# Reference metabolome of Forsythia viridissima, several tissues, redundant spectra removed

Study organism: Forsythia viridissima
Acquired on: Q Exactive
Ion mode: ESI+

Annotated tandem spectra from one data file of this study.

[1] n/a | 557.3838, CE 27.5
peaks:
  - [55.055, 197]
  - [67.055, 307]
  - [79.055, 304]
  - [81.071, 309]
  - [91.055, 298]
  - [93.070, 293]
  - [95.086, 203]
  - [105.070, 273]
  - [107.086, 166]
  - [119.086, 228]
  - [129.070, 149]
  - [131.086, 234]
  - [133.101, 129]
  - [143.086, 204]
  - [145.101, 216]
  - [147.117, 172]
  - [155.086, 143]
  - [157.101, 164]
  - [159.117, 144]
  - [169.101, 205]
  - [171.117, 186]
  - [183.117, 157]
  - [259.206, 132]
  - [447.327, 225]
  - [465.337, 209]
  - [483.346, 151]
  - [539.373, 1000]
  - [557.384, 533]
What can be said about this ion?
Composition C34H53O6+; not identified further. Confidence 1.00.
Peak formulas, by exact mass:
55.055 = C4H7+
67.055 = C5H7+
79.055 = C6H7+
81.071 = C6H9+
91.055 = C7H7+
93.070 = C7H9+
95.086 = C7H11+
105.070 = C8H9+
107.086 = C8H11+
119.086 = C9H11+
129.070 = C10H9+
131.086 = C10H11+
133.101 = C10H13+
143.086 = C11H11+
145.101 = C11H13+
147.117 = C11H15+
155.086 = C12H11+
157.101 = C12H13+
159.117 = C12H15+
169.101 = C13H13+
171.117 = C13H15+
183.117 = C14H15+
259.206 = C18H27O+
447.327 = C31H43O2+
465.337 = C31H45O3+
539.373 = C34H51O5+
557.384 = C34H53O6+ precursor

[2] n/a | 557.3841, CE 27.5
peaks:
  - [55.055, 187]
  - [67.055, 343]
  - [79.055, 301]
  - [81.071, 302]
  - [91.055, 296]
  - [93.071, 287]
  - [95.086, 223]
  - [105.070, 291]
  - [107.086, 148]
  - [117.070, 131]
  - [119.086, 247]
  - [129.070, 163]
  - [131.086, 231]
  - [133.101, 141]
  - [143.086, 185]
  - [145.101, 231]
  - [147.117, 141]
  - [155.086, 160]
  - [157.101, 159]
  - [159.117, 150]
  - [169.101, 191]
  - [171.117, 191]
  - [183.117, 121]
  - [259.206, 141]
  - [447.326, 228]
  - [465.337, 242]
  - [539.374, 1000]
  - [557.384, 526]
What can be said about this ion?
Composition C34H53O6+; not identified further. Confidence 1.00.
Peak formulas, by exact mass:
55.055 = C4H7+
67.055 = C5H7+
79.055 = C6H7+
81.071 = C6H9+
91.055 = C7H7+
93.071 = C7H9+
95.086 = C7H11+
105.070 = C8H9+
107.086 = C8H11+
117.070 = C9H9+
119.086 = C9H11+
129.070 = C10H9+
131.086 = C10H11+
133.101 = C10H13+
143.086 = C11H11+
145.101 = C11H13+
147.117 = C11H15+
155.086 = C12H11+
157.101 = C12H13+
159.117 = C12H15+
169.101 = C13H13+
171.117 = C13H15+
183.117 = C14H15+
259.206 = C18H27O+
447.326 = C31H43O2+
465.337 = C31H45O3+
539.374 = C34H51O5+
557.384 = C34H53O6+ precursor

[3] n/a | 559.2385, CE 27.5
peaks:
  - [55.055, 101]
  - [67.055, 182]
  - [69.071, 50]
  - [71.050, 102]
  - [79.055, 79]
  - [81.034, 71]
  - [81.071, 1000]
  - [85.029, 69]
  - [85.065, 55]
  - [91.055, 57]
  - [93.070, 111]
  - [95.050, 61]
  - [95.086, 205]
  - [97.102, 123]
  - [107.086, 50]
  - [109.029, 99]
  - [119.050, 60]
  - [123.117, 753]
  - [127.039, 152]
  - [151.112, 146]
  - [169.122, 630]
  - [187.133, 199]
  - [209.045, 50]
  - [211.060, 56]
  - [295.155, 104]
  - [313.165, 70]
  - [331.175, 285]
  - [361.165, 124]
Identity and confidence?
Ion C26H39O13+, likely [M+H]+ of C26H38O13; structure open. Confidence 0.95.
Peak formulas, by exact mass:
55.055 = C4H7+
67.055 = C5H7+
69.071 = C5H9+
71.050 = C4H7O+
79.055 = C6H7+
81.034 = C5H5O+
81.071 = C6H9+
85.029 = C4H5O2+
85.065 = C5H9O+
91.055 = C7H7+
93.070 = C7H9+
95.050 = C6H7O+
95.086 = C7H11+
97.102 = C7H13+
107.086 = C8H11+
109.029 = C6H5O2+
119.050 = C8H7O+
123.117 = C9H15+
127.039 = C6H7O3+
151.112 = C10H15O+
169.122 = C10H17O2+
187.133 = C10H19O3+
209.045 = C10H9O5+
211.060 = C10H11O5+
295.155 = C16H23O5+
313.165 = C16H25O6+
331.175 = C16H27O7+
361.165 = C20H25O6+

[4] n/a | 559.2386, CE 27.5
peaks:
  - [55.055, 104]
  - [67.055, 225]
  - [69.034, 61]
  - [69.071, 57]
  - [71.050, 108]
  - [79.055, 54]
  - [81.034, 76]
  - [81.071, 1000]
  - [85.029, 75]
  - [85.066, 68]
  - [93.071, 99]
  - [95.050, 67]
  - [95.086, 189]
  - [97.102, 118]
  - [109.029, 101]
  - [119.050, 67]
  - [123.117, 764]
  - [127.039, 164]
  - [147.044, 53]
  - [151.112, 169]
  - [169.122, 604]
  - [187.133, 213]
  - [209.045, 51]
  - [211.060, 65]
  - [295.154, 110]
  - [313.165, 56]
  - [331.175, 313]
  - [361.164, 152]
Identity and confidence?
Ion C26H39O13+, likely [M+H]+ of C26H38O13; structure open. Confidence 0.95.
Peak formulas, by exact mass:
55.055 = C4H7+
67.055 = C5H7+
69.034 = C4H5O+
69.071 = C5H9+
71.050 = C4H7O+
79.055 = C6H7+
81.034 = C5H5O+
81.071 = C6H9+
85.029 = C4H5O2+
85.066 = C5H9O+
93.071 = C7H9+
95.050 = C6H7O+
95.086 = C7H11+
97.102 = C7H13+
109.029 = C6H5O2+
119.050 = C8H7O+
123.117 = C9H15+
127.039 = C6H7O3+
147.044 = C9H7O2+
151.112 = C10H15O+
169.122 = C10H17O2+
187.133 = C10H19O3+
209.045 = C10H9O5+
211.060 = C10H11O5+
295.154 = C16H23O5+
313.165 = C16H25O6+
331.175 = C16H27O7+
361.164 = C20H25O6+

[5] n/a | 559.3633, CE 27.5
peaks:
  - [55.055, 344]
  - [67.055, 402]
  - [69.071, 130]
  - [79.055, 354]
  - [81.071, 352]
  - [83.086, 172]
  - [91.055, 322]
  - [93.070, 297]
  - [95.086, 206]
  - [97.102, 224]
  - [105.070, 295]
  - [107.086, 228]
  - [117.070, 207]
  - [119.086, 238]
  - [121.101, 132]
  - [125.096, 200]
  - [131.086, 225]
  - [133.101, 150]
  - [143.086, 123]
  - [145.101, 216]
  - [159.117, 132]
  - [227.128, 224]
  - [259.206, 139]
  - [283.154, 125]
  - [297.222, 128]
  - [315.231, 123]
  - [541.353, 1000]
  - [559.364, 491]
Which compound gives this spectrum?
Composition C33H51O7+; not identified further. Confidence 0.95.
Peak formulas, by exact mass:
55.055 = C4H7+
67.055 = C5H7+
69.071 = C5H9+
79.055 = C6H7+
81.071 = C6H9+
83.086 = C6H11+
91.055 = C7H7+
93.070 = C7H9+
95.086 = C7H11+
97.102 = C7H13+
105.070 = C8H9+
107.086 = C8H11+
117.070 = C9H9+
119.086 = C9H11+
121.101 = C9H13+
125.096 = C8H13O+
131.086 = C10H11+
133.101 = C10H13+
143.086 = C11H11+
145.101 = C11H13+
159.117 = C12H15+
227.128 = C12H19O4+
259.206 = C18H27O+
283.154 = C15H23O5+
297.222 = C21H29O+
541.353 = C33H49O6+
559.364 = C33H51O7+ precursor

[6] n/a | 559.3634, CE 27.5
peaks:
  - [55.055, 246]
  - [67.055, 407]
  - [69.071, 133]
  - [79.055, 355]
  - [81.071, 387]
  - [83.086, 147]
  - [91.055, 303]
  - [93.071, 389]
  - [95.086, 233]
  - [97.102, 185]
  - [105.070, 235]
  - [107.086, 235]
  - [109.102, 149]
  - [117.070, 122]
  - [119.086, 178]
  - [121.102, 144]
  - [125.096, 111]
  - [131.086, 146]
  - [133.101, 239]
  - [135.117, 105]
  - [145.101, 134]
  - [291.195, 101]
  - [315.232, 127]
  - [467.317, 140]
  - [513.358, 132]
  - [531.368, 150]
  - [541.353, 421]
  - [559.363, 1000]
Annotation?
Composition C33H51O7+; not identified further. Confidence 0.95.
Peak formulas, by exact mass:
55.055 = C4H7+
67.055 = C5H7+
69.071 = C5H9+
79.055 = C6H7+
81.071 = C6H9+
83.086 = C6H11+
91.055 = C7H7+
93.071 = C7H9+
95.086 = C7H11+
97.102 = C7H13+
105.070 = C8H9+
107.086 = C8H11+
109.102 = C8H13+
117.070 = C9H9+
119.086 = C9H11+
121.102 = C9H13+
125.096 = C8H13O+
131.086 = C10H11+
133.101 = C10H13+
135.117 = C10H15+
145.101 = C11H13+
291.195 = C18H27O3+
315.232 = C21H31O2+
467.317 = C30H43O4+
513.358 = C32H49O5+
531.368 = C32H51O6+
541.353 = C33H49O6+
559.363 = C33H51O7+ precursor

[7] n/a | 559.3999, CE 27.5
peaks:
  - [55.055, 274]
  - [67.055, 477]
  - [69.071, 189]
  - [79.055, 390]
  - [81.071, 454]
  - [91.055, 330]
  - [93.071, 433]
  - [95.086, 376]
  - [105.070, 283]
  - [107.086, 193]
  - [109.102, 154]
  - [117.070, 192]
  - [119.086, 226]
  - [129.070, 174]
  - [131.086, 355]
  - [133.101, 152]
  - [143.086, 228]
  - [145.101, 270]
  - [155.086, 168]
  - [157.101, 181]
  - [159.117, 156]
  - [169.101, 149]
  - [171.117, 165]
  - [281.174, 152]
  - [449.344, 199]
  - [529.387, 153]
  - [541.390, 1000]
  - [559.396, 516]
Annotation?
Composition C34H55O6+; not identified further. Confidence 0.99.
Peak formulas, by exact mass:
55.055 = C4H7+
67.055 = C5H7+
69.071 = C5H9+
79.055 = C6H7+
81.071 = C6H9+
91.055 = C7H7+
93.071 = C7H9+
95.086 = C7H11+
105.070 = C8H9+
107.086 = C8H11+
109.102 = C8H13+
117.070 = C9H9+
119.086 = C9H11+
129.070 = C10H9+
131.086 = C10H11+
133.101 = C10H13+
143.086 = C11H11+
145.101 = C11H13+
155.086 = C12H11+
157.101 = C12H13+
159.117 = C12H15+
169.101 = C13H13+
171.117 = C13H15+
449.344 = C31H45O2+
541.390 = C34H53O5+
559.396 = C34H55O6+ precursor

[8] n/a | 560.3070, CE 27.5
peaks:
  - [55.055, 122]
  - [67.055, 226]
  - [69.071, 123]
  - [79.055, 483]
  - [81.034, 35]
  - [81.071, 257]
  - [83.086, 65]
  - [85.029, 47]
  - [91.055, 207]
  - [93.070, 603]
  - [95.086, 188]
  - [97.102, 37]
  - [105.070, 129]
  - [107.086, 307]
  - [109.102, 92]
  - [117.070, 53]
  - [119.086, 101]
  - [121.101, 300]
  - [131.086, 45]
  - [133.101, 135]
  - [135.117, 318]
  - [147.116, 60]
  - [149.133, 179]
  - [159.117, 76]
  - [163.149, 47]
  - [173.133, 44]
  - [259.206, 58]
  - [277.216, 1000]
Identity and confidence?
Ion C27H46NO11+, likely [M+NH4]+ of C27H42O11; structure open. Confidence 0.98.
Peak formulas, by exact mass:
55.055 = C4H7+
67.055 = C5H7+
69.071 = C5H9+
79.055 = C6H7+
81.071 = C6H9+
83.086 = C6H11+
85.029 = C4H5O2+
91.055 = C7H7+
93.070 = C7H9+
95.086 = C7H11+
105.070 = C8H9+
107.086 = C8H11+
109.102 = C8H13+
117.070 = C9H9+
119.086 = C9H11+
121.101 = C9H13+
131.086 = C10H11+
133.101 = C10H13+
135.117 = C10H15+
147.116 = C11H15+
149.133 = C11H17+
159.117 = C12H15+
163.149 = C12H19+
173.133 = C13H17+
259.206 = C18H27O+
277.216 = C18H29O2+

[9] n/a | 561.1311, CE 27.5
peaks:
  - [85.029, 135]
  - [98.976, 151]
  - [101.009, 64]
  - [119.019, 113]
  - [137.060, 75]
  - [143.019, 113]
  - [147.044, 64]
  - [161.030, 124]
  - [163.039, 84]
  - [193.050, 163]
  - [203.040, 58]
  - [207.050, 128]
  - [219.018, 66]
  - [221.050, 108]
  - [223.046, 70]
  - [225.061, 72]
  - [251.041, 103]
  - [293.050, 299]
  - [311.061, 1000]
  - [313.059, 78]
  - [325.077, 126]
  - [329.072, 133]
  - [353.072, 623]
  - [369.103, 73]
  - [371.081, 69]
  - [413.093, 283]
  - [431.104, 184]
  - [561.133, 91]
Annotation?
Unassigned.

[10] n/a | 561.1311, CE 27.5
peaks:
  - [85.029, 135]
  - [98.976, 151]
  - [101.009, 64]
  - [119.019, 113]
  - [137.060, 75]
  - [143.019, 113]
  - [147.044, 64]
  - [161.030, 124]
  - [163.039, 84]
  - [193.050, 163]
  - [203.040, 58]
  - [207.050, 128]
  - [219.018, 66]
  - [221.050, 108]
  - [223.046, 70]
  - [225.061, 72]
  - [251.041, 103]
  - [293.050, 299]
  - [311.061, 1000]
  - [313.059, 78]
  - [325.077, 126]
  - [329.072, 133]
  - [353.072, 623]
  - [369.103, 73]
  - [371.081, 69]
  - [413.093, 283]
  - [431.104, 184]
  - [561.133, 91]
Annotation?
No confident match or formula.

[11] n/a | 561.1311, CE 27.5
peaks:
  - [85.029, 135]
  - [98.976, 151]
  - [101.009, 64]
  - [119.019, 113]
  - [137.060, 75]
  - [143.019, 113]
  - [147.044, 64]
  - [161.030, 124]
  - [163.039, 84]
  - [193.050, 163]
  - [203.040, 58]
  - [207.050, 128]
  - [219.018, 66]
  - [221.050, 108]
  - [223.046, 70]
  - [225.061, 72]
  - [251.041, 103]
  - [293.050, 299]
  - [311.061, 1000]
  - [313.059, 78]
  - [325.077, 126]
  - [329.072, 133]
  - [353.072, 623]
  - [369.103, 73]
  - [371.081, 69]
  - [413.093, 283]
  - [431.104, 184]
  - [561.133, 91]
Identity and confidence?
Unassigned.

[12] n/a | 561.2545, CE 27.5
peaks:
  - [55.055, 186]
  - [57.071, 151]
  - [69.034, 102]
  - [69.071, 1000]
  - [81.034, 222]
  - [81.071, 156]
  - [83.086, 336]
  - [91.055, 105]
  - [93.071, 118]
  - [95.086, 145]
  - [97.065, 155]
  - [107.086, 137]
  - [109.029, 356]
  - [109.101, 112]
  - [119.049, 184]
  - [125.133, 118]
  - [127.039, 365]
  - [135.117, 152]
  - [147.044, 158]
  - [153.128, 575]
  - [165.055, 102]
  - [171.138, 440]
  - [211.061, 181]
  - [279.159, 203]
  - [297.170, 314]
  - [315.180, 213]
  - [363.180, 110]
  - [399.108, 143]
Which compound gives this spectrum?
Ion C26H41O13+, likely [M+H]+ of C26H40O13; structure open. Confidence 0.92.
Peak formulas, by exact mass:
55.055 = C4H7+
57.071 = C4H9+
69.034 = C4H5O+
69.071 = C5H9+
81.034 = C5H5O+
81.071 = C6H9+
83.086 = C6H11+
91.055 = C7H7+
93.071 = C7H9+
95.086 = C7H11+
97.065 = C6H9O+
107.086 = C8H11+
109.029 = C6H5O2+
109.101 = C8H13+
119.049 = C8H7O+
125.133 = C9H17+
127.039 = C6H7O3+
135.117 = C10H15+
147.044 = C9H7O2+
153.128 = C10H17O+
165.055 = C9H9O3+
171.138 = C10H19O2+
211.061 = C10H11O5+
279.159 = C16H23O4+
297.170 = C16H25O5+
315.180 = C16H27O6+
363.180 = C20H27O6+

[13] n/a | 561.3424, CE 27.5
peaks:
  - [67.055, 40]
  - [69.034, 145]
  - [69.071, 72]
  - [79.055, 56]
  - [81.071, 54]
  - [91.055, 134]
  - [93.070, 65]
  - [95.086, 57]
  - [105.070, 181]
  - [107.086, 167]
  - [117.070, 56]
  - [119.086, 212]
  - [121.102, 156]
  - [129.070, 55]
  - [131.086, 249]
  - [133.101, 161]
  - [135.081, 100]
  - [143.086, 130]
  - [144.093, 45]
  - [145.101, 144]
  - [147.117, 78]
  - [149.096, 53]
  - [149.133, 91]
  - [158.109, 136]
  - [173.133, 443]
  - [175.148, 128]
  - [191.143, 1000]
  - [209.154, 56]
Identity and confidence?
Composition C32H49O8+; not identified further. Confidence 0.99.
Peak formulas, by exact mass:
67.055 = C5H7+
69.034 = C4H5O+
69.071 = C5H9+
79.055 = C6H7+
81.071 = C6H9+
91.055 = C7H7+
93.070 = C7H9+
95.086 = C7H11+
105.070 = C8H9+
107.086 = C8H11+
117.070 = C9H9+
119.086 = C9H11+
121.102 = C9H13+
129.070 = C10H9+
131.086 = C10H11+
133.101 = C10H13+
135.081 = C9H11O+
143.086 = C11H11+
145.101 = C11H13+
147.117 = C11H15+
149.096 = C10H13O+
149.133 = C11H17+
158.109 = C12H14+•
173.133 = C13H17+
175.148 = C13H19+
191.143 = C13H19O+
209.154 = C13H21O2+

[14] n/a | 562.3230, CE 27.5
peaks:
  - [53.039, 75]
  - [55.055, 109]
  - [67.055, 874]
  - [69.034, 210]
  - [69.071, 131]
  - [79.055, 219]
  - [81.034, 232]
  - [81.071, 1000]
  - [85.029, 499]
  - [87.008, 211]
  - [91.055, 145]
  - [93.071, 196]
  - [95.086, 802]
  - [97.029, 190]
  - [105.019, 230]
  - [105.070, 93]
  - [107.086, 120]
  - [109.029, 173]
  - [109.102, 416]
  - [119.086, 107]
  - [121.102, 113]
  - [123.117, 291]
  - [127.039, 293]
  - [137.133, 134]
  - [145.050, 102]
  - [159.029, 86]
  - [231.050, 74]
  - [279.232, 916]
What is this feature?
Ion C27H48NO11+, likely [M+NH4]+ of C27H44O11; structure open. Confidence 0.99.
Peak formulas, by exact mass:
53.039 = C4H5+
55.055 = C4H7+
67.055 = C5H7+
69.034 = C4H5O+
69.071 = C5H9+
79.055 = C6H7+
81.034 = C5H5O+
81.071 = C6H9+
85.029 = C4H5O2+
87.008 = C3H3O3+
91.055 = C7H7+
93.071 = C7H9+
95.086 = C7H11+
97.029 = C5H5O2+
105.019 = C3H5O4+
105.070 = C8H9+
107.086 = C8H11+
109.029 = C6H5O2+
109.102 = C8H13+
119.086 = C9H11+
121.102 = C9H13+
123.117 = C9H15+
127.039 = C6H7O3+
137.133 = C10H17+
145.050 = C6H9O4+
159.029 = C6H7O5+
231.050 = C9H11O7+
279.232 = C18H31O2+

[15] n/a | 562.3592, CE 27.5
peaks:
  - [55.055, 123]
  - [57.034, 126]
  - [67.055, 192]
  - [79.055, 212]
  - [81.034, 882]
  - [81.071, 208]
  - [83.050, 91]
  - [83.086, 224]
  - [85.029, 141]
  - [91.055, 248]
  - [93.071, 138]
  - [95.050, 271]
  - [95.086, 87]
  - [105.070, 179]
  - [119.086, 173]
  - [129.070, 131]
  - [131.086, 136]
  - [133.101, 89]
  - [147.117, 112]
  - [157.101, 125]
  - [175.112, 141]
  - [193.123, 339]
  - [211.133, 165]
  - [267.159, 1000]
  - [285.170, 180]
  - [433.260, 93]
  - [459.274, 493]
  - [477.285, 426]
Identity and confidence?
Ion C28H52NO10+, likely [M+NH4]+ of C28H48O10; structure open. Confidence 0.98.
Peak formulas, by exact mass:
55.055 = C4H7+
57.034 = C3H5O+
67.055 = C5H7+
79.055 = C6H7+
81.034 = C5H5O+
81.071 = C6H9+
83.050 = C5H7O+
83.086 = C6H11+
85.029 = C4H5O2+
91.055 = C7H7+
93.071 = C7H9+
95.050 = C6H7O+
95.086 = C7H11+
105.070 = C8H9+
119.086 = C9H11+
129.070 = C10H9+
131.086 = C10H11+
133.101 = C10H13+
147.117 = C11H15+
157.101 = C12H13+
175.112 = C12H15O+
193.123 = C12H17O2+
211.133 = C12H19O3+
267.159 = C15H23O4+
285.170 = C15H25O5+
433.260 = C25H37O6+
459.274 = C27H39O6+
477.285 = C27H41O7+

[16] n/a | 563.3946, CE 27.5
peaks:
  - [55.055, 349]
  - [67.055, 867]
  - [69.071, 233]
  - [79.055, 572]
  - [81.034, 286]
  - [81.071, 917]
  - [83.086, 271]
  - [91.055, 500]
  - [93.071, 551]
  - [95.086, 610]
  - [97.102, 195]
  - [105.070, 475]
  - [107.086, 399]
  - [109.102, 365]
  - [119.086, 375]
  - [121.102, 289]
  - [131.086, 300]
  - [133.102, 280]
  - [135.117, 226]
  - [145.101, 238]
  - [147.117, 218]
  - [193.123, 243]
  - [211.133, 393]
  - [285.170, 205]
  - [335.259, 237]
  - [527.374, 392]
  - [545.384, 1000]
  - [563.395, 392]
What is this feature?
Composition C33H55O7+; not identified further. Confidence 0.96.
Peak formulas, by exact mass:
55.055 = C4H7+
67.055 = C5H7+
69.071 = C5H9+
79.055 = C6H7+
81.034 = C5H5O+
81.071 = C6H9+
83.086 = C6H11+
91.055 = C7H7+
93.071 = C7H9+
95.086 = C7H11+
97.102 = C7H13+
105.070 = C8H9+
107.086 = C8H11+
109.102 = C8H13+
119.086 = C9H11+
121.102 = C9H13+
131.086 = C10H11+
133.102 = C10H13+
135.117 = C10H15+
145.101 = C11H13+
147.117 = C11H15+
193.123 = C12H17O2+
211.133 = C12H19O3+
285.170 = C15H25O5+
335.259 = C21H35O3+
527.374 = C33H51O5+
545.384 = C33H53O6+
563.395 = C33H55O7+ precursor

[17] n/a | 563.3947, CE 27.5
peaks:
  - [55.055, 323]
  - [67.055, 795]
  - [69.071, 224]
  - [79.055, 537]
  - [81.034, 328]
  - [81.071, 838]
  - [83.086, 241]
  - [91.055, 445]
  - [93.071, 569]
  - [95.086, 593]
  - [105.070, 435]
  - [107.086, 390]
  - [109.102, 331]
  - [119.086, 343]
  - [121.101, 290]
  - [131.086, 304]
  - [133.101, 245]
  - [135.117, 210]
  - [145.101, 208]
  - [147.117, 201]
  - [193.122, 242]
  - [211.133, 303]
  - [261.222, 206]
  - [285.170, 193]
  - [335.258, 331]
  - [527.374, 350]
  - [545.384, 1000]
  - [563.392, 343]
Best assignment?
Composition C33H55O7+; not identified further. Confidence 0.96.
Peak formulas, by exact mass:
55.055 = C4H7+
67.055 = C5H7+
69.071 = C5H9+
79.055 = C6H7+
81.034 = C5H5O+
81.071 = C6H9+
83.086 = C6H11+
91.055 = C7H7+
93.071 = C7H9+
95.086 = C7H11+
105.070 = C8H9+
107.086 = C8H11+
109.102 = C8H13+
119.086 = C9H11+
121.101 = C9H13+
131.086 = C10H11+
133.101 = C10H13+
135.117 = C10H15+
145.101 = C11H13+
147.117 = C11H15+
193.122 = C12H17O2+
211.133 = C12H19O3+
261.222 = C18H29O+
285.170 = C15H25O5+
335.258 = C21H35O3+
527.374 = C33H51O5+
545.384 = C33H53O6+
563.392 = C33H55O7+ precursor

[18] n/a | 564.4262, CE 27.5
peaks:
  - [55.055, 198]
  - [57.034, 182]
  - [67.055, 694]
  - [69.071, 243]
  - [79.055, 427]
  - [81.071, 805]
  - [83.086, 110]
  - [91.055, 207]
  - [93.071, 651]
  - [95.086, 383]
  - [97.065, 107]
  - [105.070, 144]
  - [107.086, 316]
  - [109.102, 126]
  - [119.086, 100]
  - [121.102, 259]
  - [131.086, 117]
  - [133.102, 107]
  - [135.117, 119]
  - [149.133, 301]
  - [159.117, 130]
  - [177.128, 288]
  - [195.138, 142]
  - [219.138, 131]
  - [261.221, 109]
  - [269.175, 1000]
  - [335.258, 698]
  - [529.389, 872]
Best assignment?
Ion C33H58NO6+, likely [M+NH4]+ of C33H54O6; structure open. Confidence 0.99.
Peak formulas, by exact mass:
55.055 = C4H7+
57.034 = C3H5O+
67.055 = C5H7+
69.071 = C5H9+
79.055 = C6H7+
81.071 = C6H9+
83.086 = C6H11+
91.055 = C7H7+
93.071 = C7H9+
95.086 = C7H11+
97.065 = C6H9O+
105.070 = C8H9+
107.086 = C8H11+
109.102 = C8H13+
119.086 = C9H11+
121.102 = C9H13+
131.086 = C10H11+
133.102 = C10H13+
135.117 = C10H15+
149.133 = C11H17+
159.117 = C12H15+
177.128 = C12H17O+
195.138 = C12H19O2+
219.138 = C14H19O2+
261.221 = C18H29O+
269.175 = C15H25O4+
335.258 = C21H35O3+
529.389 = C33H53O5+

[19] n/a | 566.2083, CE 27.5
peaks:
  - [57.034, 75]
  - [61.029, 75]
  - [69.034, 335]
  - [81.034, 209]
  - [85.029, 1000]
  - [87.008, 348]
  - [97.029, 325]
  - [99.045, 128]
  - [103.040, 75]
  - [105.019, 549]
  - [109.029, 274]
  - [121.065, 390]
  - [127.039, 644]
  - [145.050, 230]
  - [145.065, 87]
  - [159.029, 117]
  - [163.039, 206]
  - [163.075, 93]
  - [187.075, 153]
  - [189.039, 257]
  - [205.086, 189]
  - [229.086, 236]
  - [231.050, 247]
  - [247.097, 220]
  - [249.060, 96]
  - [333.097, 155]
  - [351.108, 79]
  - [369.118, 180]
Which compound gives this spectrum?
Ion C23H36NO15+, likely [M+NH4]+ of C23H32O15; structure open. Confidence 0.99.
Peak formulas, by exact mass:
57.034 = C3H5O+
61.029 = C2H5O2+
69.034 = C4H5O+
81.034 = C5H5O+
85.029 = C4H5O2+
87.008 = C3H3O3+
97.029 = C5H5O2+
99.045 = C5H7O2+
103.040 = C4H7O3+
105.019 = C3H5O4+
109.029 = C6H5O2+
121.065 = C8H9O+
127.039 = C6H7O3+
145.050 = C6H9O4+
145.065 = C10H9O+
159.029 = C6H7O5+
163.039 = C9H7O3+
163.075 = C10H11O2+
187.075 = C12H11O2+
189.039 = C7H9O6+
205.086 = C12H13O3+
229.086 = C14H13O3+
231.050 = C9H11O7+
247.097 = C14H15O4+
249.060 = C9H13O8+
369.118 = C17H21O9+

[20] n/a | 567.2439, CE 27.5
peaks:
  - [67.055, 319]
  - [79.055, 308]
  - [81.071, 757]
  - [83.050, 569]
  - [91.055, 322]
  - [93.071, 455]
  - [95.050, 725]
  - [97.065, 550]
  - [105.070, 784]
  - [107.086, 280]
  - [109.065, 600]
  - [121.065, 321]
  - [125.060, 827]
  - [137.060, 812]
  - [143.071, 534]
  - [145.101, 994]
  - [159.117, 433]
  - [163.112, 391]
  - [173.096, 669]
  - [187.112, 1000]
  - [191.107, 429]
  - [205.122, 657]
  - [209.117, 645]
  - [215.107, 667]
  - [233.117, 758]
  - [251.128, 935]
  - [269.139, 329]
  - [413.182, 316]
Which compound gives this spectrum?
Ion C28H39O12+, likely [M+H]+ of C28H38O12; structure open. Confidence 0.82.
Peak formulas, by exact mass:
67.055 = C5H7+
79.055 = C6H7+
81.071 = C6H9+
83.050 = C5H7O+
91.055 = C7H7+
93.071 = C7H9+
95.050 = C6H7O+
97.065 = C6H9O+
105.070 = C8H9+
107.086 = C8H11+
109.065 = C7H9O+
121.065 = C8H9O+
125.060 = C7H9O2+
137.060 = C8H9O2+
143.071 = C7H11O3+
145.101 = C11H13+
159.117 = C12H15+
163.112 = C11H15O+
173.096 = C12H13O+
187.112 = C13H15O+
191.107 = C12H15O2+
205.122 = C13H17O2+
209.117 = C12H17O3+
215.107 = C14H15O2+
233.117 = C14H17O3+
251.128 = C14H19O4+
269.139 = C14H21O5+
413.182 = C20H29O9+

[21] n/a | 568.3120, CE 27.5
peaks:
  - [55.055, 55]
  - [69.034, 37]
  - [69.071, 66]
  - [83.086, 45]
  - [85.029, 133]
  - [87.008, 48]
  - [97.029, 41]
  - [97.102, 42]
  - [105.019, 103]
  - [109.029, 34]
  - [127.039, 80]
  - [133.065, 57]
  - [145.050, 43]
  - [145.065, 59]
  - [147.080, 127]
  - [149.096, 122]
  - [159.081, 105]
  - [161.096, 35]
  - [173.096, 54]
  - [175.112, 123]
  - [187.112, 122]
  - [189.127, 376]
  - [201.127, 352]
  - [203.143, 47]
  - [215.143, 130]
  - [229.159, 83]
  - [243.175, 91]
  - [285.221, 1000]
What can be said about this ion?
Ion C29H46NO10+, likely [M+NH4]+ of C29H42O10; structure open. Confidence 0.99.
Peak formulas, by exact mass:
55.055 = C4H7+
69.071 = C5H9+
83.086 = C6H11+
85.029 = C4H5O2+
87.008 = C3H3O3+
97.029 = C5H5O2+
97.102 = C7H13+
105.019 = C3H5O4+
127.039 = C6H7O3+
133.065 = C9H9O+
145.050 = C6H9O4+
145.065 = C10H9O+
147.080 = C10H11O+
149.096 = C10H13O+
159.081 = C11H11O+
173.096 = C12H13O+
175.112 = C12H15O+
187.112 = C13H15O+
189.127 = C13H17O+
201.127 = C14H17O+
203.143 = C14H19O+
215.143 = C15H19O+
229.159 = C16H21O+
243.175 = C17H23O+
285.221 = C20H29O+

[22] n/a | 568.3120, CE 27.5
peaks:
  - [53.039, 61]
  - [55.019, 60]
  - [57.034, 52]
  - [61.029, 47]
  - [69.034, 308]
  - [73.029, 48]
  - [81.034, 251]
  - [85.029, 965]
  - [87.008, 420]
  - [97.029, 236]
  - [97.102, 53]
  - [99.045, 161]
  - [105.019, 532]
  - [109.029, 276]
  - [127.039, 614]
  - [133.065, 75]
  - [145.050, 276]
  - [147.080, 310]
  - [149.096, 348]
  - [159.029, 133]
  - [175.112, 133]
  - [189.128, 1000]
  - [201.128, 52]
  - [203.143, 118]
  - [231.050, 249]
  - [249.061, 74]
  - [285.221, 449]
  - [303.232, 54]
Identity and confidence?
Ion C29H46NO10+, likely [M+NH4]+ of C29H42O10; structure open. Likely class: Prenol lipids. Confidence 0.99.
Peak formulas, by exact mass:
53.039 = C4H5+
55.019 = C3H3O+
57.034 = C3H5O+
61.029 = C2H5O2+
69.034 = C4H5O+
73.029 = C3H5O2+
81.034 = C5H5O+
85.029 = C4H5O2+
87.008 = C3H3O3+
97.029 = C5H5O2+
97.102 = C7H13+
99.045 = C5H7O2+
105.019 = C3H5O4+
109.029 = C6H5O2+
127.039 = C6H7O3+
133.065 = C9H9O+
145.050 = C6H9O4+
147.080 = C10H11O+
149.096 = C10H13O+
159.029 = C6H7O5+
175.112 = C12H15O+
189.128 = C13H17O+
201.128 = C14H17O+
203.143 = C14H19O+
231.050 = C9H11O7+
249.061 = C9H13O8+
285.221 = C20H29O+
303.232 = C20H31O2+
